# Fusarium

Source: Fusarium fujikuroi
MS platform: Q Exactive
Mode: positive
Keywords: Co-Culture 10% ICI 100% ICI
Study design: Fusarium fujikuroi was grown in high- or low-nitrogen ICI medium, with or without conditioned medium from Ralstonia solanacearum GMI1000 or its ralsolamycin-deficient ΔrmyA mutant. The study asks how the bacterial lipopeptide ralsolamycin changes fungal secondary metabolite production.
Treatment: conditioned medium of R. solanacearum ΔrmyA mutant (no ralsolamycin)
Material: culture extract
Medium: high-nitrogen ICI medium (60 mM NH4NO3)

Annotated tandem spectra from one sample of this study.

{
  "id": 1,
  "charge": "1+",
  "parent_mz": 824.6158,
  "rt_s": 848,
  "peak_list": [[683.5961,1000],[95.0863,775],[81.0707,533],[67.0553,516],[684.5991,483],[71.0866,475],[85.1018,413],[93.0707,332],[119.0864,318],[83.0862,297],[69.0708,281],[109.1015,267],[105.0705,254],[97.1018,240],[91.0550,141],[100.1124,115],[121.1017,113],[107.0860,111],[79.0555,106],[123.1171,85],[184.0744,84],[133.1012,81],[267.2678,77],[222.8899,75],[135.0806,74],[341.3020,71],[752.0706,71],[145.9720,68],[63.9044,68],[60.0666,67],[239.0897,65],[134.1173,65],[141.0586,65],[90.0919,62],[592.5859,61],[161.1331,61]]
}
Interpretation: Composition C47H87NO8P+; not identified further. Likely class: Glycerophospholipids. Confidence 0.99.

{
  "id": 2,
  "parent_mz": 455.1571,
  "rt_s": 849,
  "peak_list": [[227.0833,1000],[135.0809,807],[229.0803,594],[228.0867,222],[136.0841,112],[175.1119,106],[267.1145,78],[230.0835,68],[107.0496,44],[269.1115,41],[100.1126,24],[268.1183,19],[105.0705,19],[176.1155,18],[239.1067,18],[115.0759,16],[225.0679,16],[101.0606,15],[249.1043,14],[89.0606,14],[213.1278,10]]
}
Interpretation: Not annotated.

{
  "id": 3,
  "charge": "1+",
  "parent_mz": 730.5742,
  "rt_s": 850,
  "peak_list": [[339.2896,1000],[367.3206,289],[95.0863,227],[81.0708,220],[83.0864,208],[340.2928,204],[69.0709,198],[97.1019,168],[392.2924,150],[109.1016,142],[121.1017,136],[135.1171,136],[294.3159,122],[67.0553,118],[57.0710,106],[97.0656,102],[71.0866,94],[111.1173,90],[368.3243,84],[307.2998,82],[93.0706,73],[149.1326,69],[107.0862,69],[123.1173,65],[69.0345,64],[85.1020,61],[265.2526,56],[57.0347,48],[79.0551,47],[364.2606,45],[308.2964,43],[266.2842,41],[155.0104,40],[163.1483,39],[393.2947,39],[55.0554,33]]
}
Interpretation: Composition C41H81NO7P+; not identified further. Confidence 1.00.

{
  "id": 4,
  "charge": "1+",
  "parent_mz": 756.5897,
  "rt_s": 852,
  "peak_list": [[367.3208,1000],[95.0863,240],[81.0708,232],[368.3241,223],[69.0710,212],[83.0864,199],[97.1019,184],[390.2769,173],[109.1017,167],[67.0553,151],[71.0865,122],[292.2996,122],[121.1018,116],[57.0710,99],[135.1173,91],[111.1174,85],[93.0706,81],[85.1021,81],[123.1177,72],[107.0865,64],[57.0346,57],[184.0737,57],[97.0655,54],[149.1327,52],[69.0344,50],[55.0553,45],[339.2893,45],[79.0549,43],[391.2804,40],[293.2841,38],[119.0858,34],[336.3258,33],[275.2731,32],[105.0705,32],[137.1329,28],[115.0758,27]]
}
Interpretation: C43H83NO7P+; most likely C43H82NO7P as [M+H]+. No structure assigned. Likely class: Glycerophospholipids. Confidence 0.98.

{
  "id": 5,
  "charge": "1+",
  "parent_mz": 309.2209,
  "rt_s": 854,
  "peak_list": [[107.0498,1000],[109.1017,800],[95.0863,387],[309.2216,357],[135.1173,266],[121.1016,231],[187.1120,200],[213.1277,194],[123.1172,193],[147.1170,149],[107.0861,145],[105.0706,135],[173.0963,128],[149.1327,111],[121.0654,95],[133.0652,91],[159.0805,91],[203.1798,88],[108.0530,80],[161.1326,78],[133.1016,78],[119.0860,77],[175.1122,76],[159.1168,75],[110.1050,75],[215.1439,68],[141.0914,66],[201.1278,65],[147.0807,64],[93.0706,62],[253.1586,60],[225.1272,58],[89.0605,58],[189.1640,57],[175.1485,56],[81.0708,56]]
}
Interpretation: Composition C22H29O+; not identified further. Confidence 0.93.
